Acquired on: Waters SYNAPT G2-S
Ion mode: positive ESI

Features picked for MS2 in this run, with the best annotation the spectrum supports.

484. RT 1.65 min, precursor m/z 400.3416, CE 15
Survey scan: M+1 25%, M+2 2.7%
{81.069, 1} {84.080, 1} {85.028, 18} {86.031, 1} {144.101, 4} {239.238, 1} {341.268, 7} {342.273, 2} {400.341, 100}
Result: [M+H]+ of CAR 16:0, C23H45NO4 (rule-based lipid annotation).

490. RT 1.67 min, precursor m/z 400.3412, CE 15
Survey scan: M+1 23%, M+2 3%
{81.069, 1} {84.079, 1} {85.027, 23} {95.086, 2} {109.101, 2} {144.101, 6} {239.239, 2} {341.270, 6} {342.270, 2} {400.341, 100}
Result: acylcarnitine; CAR 16:0; C23H45NO4; [M+H]+.

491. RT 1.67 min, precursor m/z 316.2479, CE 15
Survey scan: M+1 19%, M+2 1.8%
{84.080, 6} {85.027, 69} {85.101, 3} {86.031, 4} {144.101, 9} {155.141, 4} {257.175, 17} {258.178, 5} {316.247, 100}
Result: [M+H]+ of CAR 10:0, C17H33NO4 (rule-based lipid annotation). Branching and the place of the chain on the backbone are not determined.

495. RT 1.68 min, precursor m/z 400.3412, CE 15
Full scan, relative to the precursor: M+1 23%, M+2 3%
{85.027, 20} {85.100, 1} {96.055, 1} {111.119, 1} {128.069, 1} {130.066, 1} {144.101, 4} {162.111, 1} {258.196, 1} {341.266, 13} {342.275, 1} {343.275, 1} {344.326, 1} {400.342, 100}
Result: [M+H]+ of CAR 16:0, C23H45NO4 (rule-based lipid annotation). Branching and the place of the chain on the backbone are not determined.

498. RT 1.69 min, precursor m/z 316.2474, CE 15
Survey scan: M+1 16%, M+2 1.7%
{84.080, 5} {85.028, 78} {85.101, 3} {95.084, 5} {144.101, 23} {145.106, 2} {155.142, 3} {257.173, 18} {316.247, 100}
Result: CAR 10:0, C17H33NO4, [M+H]+; acylcarnitine by its class-specific fragments.

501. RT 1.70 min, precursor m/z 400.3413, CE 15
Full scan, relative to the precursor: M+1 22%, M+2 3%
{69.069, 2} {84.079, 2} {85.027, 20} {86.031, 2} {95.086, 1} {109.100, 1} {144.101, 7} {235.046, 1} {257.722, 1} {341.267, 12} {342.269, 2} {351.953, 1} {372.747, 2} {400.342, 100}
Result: Level 3: CAR 16:0 | C23H45NO4 | [M+H]+.

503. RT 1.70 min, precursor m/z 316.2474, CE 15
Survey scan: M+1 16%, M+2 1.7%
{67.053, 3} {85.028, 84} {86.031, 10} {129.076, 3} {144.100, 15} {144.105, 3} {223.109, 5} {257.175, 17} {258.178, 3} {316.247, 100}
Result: CAR 10:0, C17H33NO4, [M+H]+; acylcarnitine by its class-specific fragments.

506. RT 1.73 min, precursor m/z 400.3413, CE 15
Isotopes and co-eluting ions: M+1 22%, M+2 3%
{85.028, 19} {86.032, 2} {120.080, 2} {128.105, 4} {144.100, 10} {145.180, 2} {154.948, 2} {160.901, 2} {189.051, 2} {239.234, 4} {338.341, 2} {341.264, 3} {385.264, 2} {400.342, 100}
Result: Lipid: CAR 16:0 (C23H45NO4, [M+H]+).

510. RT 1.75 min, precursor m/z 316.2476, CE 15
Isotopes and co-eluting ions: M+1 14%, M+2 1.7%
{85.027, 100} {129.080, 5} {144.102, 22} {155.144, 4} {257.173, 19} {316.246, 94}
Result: Fragments are those of a acylcarnitine. Mass fits CAR 10:0, C17H33NO4, as [M+H]+.

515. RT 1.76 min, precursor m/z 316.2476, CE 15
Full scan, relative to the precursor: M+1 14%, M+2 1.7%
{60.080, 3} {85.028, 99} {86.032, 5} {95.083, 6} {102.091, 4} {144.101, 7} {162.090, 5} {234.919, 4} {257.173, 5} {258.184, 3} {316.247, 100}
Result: Lipid: CAR 10:0 (C17H33NO4, [M+H]+). The spectrum gives chain length, not branching or attachment site.

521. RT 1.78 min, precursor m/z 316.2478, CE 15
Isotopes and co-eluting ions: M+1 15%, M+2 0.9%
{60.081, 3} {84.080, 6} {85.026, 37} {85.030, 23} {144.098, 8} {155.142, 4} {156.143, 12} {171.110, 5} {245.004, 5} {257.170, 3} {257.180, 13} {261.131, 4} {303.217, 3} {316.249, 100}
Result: Ion formula C17H34NO4+; adduct and structure open. Class: Fatty Acyls.

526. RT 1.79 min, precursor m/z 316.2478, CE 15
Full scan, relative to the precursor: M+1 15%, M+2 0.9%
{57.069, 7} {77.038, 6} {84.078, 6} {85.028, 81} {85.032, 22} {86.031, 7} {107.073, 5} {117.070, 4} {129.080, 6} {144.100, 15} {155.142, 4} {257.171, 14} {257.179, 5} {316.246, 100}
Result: CAR 10:0, C17H33NO4, [M+H]+; acylcarnitine by its class-specific fragments.

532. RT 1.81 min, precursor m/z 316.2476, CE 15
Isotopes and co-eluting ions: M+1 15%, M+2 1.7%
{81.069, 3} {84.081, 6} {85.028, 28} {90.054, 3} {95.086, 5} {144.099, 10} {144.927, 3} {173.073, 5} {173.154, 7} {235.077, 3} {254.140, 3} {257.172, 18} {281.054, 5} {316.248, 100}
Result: Fragments are those of a acylcarnitine. Mass fits CAR 10:0, C17H33NO4, as [M+H]+.

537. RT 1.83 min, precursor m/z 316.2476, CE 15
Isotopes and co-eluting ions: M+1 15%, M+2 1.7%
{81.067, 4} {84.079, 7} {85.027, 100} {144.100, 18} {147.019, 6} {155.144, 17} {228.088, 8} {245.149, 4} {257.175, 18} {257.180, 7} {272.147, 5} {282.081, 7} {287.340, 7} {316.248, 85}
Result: Lipid: CAR 10:0 (C17H33NO4, [M+H]+).

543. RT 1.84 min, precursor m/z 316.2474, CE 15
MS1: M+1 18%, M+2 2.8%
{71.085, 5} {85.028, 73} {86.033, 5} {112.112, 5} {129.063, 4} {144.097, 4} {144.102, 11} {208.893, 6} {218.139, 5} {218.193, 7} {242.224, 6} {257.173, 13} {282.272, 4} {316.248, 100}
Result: Lipid: CAR 10:0 (C17H33NO4, [M+H]+). Branching and the place of the chain on the backbone are not determined.

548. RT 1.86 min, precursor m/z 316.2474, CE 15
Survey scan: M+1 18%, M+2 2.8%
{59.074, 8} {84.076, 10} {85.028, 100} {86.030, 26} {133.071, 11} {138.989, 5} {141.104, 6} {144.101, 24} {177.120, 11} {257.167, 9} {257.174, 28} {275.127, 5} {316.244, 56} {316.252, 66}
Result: CAR 10:0, C17H33NO4, [M+H]+; acylcarnitine by its class-specific fragments.

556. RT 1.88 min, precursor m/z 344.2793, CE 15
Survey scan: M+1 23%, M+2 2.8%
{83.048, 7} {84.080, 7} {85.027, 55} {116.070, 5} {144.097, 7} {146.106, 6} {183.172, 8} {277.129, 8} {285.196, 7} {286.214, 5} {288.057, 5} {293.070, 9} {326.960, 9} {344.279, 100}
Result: Ion formula C19H38NO4+; adduct and structure open.

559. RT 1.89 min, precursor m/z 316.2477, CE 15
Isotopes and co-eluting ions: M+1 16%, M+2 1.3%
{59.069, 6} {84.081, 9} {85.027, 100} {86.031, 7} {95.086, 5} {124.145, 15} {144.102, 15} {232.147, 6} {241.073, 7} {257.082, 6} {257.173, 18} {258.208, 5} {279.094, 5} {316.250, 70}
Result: Level 3: CAR 10:0 | C17H33NO4 | [M+H]+.

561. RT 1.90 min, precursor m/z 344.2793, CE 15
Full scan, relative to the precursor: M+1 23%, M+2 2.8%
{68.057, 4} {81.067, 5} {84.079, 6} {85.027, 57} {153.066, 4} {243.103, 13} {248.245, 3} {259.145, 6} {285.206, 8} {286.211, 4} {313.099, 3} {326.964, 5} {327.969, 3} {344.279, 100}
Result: Ion formula C19H38NO4+; adduct and structure open. Class: Fatty Acyls.

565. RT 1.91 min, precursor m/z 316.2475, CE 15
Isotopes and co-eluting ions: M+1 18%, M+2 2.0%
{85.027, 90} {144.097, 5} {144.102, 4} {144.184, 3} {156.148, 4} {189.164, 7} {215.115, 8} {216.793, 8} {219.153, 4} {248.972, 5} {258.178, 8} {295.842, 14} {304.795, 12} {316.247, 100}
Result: acylcarnitine; CAR 10:0; C17H33NO4; [M+H]+.

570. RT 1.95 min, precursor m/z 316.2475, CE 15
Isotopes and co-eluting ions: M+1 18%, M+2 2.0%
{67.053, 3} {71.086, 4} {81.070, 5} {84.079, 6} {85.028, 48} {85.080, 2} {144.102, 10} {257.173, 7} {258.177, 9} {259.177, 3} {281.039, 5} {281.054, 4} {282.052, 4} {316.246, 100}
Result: Fragments are those of a acylcarnitine. Mass fits CAR 10:0, C17H33NO4, as [M+H]+.

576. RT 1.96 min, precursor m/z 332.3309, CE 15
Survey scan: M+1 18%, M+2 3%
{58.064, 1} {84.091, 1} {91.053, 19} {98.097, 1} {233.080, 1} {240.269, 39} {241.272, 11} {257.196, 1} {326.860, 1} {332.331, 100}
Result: [M]+ of C23H42N: Benzyl-dimethyl-tetradecylammonium, CCCCCCCCCCCCCC[N+](C)(C)Cc1ccccc1, or an isomer much like it.
Candidates for C23H42N [M]+, with the chance of each: Benzyl-dimethyl-tetradecylammonium, CCCCCCCCCCCCCC[N+](C)(C)Cc1ccccc1, p=0.47 | none of these, p=0.53

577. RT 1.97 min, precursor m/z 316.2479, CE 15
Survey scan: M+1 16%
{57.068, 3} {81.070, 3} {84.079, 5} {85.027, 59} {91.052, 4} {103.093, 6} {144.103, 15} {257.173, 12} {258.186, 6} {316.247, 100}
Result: Fragments are those of a acylcarnitine. Mass fits CAR 10:0, C17H33NO4, as [M+H]+.

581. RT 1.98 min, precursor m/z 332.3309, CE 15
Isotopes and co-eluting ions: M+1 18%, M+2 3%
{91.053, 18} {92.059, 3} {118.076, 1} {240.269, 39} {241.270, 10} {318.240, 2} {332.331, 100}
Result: [M]+ of C23H42N: Benzyl-dimethyl-tetradecylammonium, CCCCCCCCCCCCCC[N+](C)(C)Cc1ccccc1, or an isomer much like it.
Candidates for C23H42N [M]+, with the chance of each: Benzyl-dimethyl-tetradecylammonium, CCCCCCCCCCCCCC[N+](C)(C)Cc1ccccc1, p=0.48 | none of these, p=0.52

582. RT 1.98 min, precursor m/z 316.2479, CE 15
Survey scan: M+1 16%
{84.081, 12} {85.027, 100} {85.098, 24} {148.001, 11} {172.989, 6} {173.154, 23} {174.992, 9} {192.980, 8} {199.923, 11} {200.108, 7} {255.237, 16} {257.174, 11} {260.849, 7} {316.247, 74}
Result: Ion formula C17H34NO4+; adduct and structure open. Class: Fatty Acyls.

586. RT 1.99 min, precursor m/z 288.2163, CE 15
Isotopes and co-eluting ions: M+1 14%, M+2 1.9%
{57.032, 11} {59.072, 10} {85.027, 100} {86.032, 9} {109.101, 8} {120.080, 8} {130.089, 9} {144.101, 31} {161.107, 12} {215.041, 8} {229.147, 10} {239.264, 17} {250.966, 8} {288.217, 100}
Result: Ion formula C15H30NO4+; adduct and structure open.

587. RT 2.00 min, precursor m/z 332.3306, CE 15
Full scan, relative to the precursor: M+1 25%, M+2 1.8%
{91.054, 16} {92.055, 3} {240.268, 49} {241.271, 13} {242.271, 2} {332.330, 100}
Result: [M]+ of C23H42N: Benzyl-dimethyl-tetradecylammonium, CCCCCCCCCCCCCC[N+](C)(C)Cc1ccccc1, or an isomer much like it. Class: Benzene and substituted derivatives.
Candidates for C23H42N [M]+, with the chance of each: Benzyl-dimethyl-tetradecylammonium, CCCCCCCCCCCCCC[N+](C)(C)Cc1ccccc1, p=0.48 | none of these, p=0.52

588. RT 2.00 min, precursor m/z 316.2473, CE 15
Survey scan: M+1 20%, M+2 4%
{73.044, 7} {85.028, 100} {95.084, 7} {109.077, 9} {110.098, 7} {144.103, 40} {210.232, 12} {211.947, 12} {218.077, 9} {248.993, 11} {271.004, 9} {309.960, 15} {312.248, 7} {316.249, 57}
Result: Ion formula C17H34NO4+; adduct and structure open. Class: Fatty Acyls.

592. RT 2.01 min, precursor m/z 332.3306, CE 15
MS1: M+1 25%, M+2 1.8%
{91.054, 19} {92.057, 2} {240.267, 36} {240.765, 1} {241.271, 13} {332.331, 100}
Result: [M]+ of C23H42N: Benzyl-dimethyl-tetradecylammonium, CCCCCCCCCCCCCC[N+](C)(C)Cc1ccccc1, or an isomer much like it.
Candidates for C23H42N [M]+, with the chance of each: Benzyl-dimethyl-tetradecylammonium, CCCCCCCCCCCCCC[N+](C)(C)Cc1ccccc1, p=0.48 | none of these, p=0.52

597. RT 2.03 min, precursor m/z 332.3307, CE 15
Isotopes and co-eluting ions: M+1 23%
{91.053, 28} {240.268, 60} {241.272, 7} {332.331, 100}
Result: [M]+ of C23H42N: Benzyl-dimethyl-tetradecylammonium, CCCCCCCCCCCCCC[N+](C)(C)Cc1ccccc1, or an isomer much like it. Class: Benzene and substituted derivatives.
Candidates for C23H42N [M]+, with the chance of each: Benzyl-dimethyl-tetradecylammonium, CCCCCCCCCCCCCC[N+](C)(C)Cc1ccccc1, p=0.48 | none of these, p=0.52

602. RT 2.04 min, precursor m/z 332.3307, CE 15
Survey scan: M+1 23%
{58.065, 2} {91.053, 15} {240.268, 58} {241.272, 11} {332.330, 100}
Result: [M]+ of C23H42N: Benzyl-dimethyl-tetradecylammonium, CCCCCCCCCCCCCC[N+](C)(C)Cc1ccccc1, or an isomer much like it. Class: Benzene and substituted derivatives.
Candidates for C23H42N [M]+, with the chance of each: Benzyl-dimethyl-tetradecylammonium, CCCCCCCCCCCCCC[N+](C)(C)Cc1ccccc1, p=0.48 | none of these, p=0.52

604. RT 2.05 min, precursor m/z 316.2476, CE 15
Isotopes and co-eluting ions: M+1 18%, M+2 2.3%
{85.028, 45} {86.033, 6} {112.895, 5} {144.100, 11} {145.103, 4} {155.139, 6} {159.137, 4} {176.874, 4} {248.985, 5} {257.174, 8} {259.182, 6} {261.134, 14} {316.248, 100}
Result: acylcarnitine; CAR 10:0; C17H33NO4; [M+H]+. The spectrum gives chain length, not branching or attachment site.

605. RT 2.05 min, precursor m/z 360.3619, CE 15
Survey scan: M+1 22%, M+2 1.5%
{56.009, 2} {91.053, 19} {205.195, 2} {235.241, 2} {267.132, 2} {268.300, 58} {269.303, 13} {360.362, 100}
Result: [M]+ of C25H46N: Cetalkonium, CCCCCCCCCCCCCCCC[N+](C)(C)Cc1ccccc1, or an isomer much like it.
Candidates for C25H46N [M]+, with the chance of each: Cetalkonium, CCCCCCCCCCCCCCCC[N+](C)(C)Cc1ccccc1, p=0.48 | none of these, p=0.52
